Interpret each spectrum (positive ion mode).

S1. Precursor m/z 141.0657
123.0552 (100.0%) (C6H7N2O+) | 141.0656 (94.3%) (C6H9N2O2+ precursor) | 113.9636 (23.8%) | 81.0451 (19.3%) (C4H5N2+)
ID: Ion C6H9N2O2+, likely [M+H]+ of C6H8N2O2; structure open. Confidence 0.99. Energy setting: 28.
Possible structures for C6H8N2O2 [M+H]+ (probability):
imidazole propionate, O=C(O)CCc1c[nH]cn1: 0.34
4-ethanimidoyl-3-hydroxy-1,2-dihydropyrrol-5-one, CC(=N)C1=C(O)CNC1=O: 0.03
something else: 0.63

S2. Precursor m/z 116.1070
116.1069 (100.0%) (C6H14NO+ precursor) | 58.0655 (49.7%) (C3H8N+) | 76.0759 (19.1%) (C3H10NO+) | 59.0607 (11.8%) | 98.0965 (8.2%) (C6H12N+) | 70.0654 (5.5%) (C4H8N+) | 59.0495 (4.8%) (C3H7O+) | 100.0757 (4.5%) (C5H10NO+) | 72.0810 (4.3%) (C4H10N+) | 87.0918 (4.1%) | 74.0602 (3.0%) (C3H8NO+)
ID: Composition C6H14NO+; not identified further. Confidence 0.98. Energy setting: 28.

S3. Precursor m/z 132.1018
72.0810 (100.0%) (C4H10N+) | 86.0966 (42.8%) (C5H12N+) | 132.1017 (28.5%) (C6H14NO2+ precursor) | 74.0602 (14.7%) (C3H8NO+)
ID: Ion C6H14NO2+, likely [M+H]+ of C6H13NO2; structure open. Confidence 0.92. Energy setting: 28.
Possible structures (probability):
3-Aminocaproic acid, CCCC(N)CC(=O)O as [M+H]+: 0.06
3-hexenoic acid, CCC=CCC(=O)O as [M+NH4]+: 0.04
something else: 0.90

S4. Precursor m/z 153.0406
153.0405 (100.0%) (C5H5N4O2+ precursor) | 110.0348 (15.5%) (C4H4N3O+) | 128.0452 (4.0%)
ID: Ion C5H5N4O2+, likely [M+H]+ of C5H4N4O2; structure open. Confidence 0.97. Energy setting: 28.

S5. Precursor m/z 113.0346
113.0345 (100.0%) (C4H5N2O2+ precursor) | 70.0290 (28.4%) (C3H4NO+) | 81.0449 (15.9%) | 96.0081 (15.4%) (C4H2NO2+) | 70.0653 (9.1%) | 86.0601 (7.8%) | 96.0806 (7.1%)
ID: Formula only (level 4): C4H4N2O2, [M+H]+. Energy setting: 28.

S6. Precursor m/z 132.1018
72.0811 (100.0%) (C4H10N+) | 85.0762 (68.4%) | 90.0551 (38.3%) (C3H8NO2+) | 114.0550 (23.0%)
ID: Ion C6H14NO2+, likely [M+H]+ of C6H13NO2; structure open. Class: Carboxylic acids and derivatives. Confidence 0.93. Energy setting: 28.

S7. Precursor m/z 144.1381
126.1276 (100.0%) (C8H16N+) | 144.1380 (68.1%) (C8H18NO+ precursor) | 58.0655 (60.8%) (C3H8N+) | 86.0966 (59.3%) (C5H12N+) | 127.1227 (58.7%) | 69.0702 (20.7%) (C5H9+) | 59.0608 (18.8%) | 84.0810 (16.9%) (C5H10N+) | 125.1072 (16.4%)
ID: Composition C8H18NO+; not identified further. Confidence 1.00. Energy setting: 28.

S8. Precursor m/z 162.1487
162.1486 (100.0%) (C8H20NO2+ precursor) | 144.1380 (87.6%) (C8H18NO+) | 126.1275 (22.1%) (C8H16N+) | 86.0966 (21.1%) (C5H12N+) | 139.9819 (17.0%) | 127.1115 (16.0%) (C8H15O+) | 58.0655 (14.3%) (C3H8N+) | 102.0912 (7.9%) (C5H12NO+) | 76.0760 (7.8%) (C3H10NO+) | 145.1417 (7.0%) | 83.0856 (6.7%) (C6H11+) | 100.0758 (5.1%) (C5H10NO+)
ID: Composition C8H20NO2+; not identified further. Confidence 0.99. Energy setting: 28.

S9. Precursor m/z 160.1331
142.1224 (100.0%) (C8H16NO+) | 160.1331 (75.7%) (C8H18NO2+ precursor) | 102.0915 (43.5%) (C5H12NO+) | 58.0655 (40.6%) (C3H8N+) | 100.0758 (36.7%) (C5H10NO+) | 128.9505 (29.1%) | 113.9636 (27.9%)
ID: Composition C8H18NO2+; not identified further. Confidence 0.99. Energy setting: 28.

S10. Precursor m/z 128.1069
128.1068 (100.0%) (C7H14NO+ precursor) | 84.0809 (47.9%) (C5H10N+) | 111.0917 (28.8%) | 96.0808 (27.3%) (C6H10N+) | 83.0605 (24.6%) | 110.0964 (14.9%) (C7H12N+) | 110.0235 (14.6%) | 70.0654 (11.7%) (C4H8N+)
ID: Ion C7H14NO+, likely [M+H]+ of C7H13NO; structure open. Confidence 0.90. Energy setting: 28.

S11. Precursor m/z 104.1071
86.0966 (100.0%) (C5H12N+) | 69.0702 (26.8%) (C5H9+) | 104.1070 (22.5%) (C5H14NO+ precursor) | 58.0655 (21.2%) (C3H8N+) | 85.0842 (9.3%) | 86.0602 (7.6%) | 87.0999 (5.5%) | 72.0447 (4.6%) | 60.0448 (4.6%) (C2H6NO+)
ID: Composition C5H14NO+; not identified further. Confidence 1.00. Energy setting: 28.

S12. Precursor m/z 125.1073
125.1071 (100.0%) (C7H13N2+ precursor) | 98.0965 (53.6%) (C6H12N+) | 69.0702 (20.6%) (C5H9+) | 83.0606 (17.6%) (C4H7N2+) | 82.0653 (16.5%) (C5H8N+) | 84.0810 (16.2%) (C5H10N+) | 68.0498 (13.5%) (C4H6N+) | 109.0760 (13.4%) (C6H9N2+) | 59.0607 (13.3%) (C2H7N2+) | 58.0655 (12.4%) (C3H8N+) | 85.0888 (11.9%) | 70.0654 (10.5%) (C4H8N+) | 84.9599 (8.3%)
ID: Composition C7H13N2+; not identified further. Confidence 0.97. Energy setting: 28.
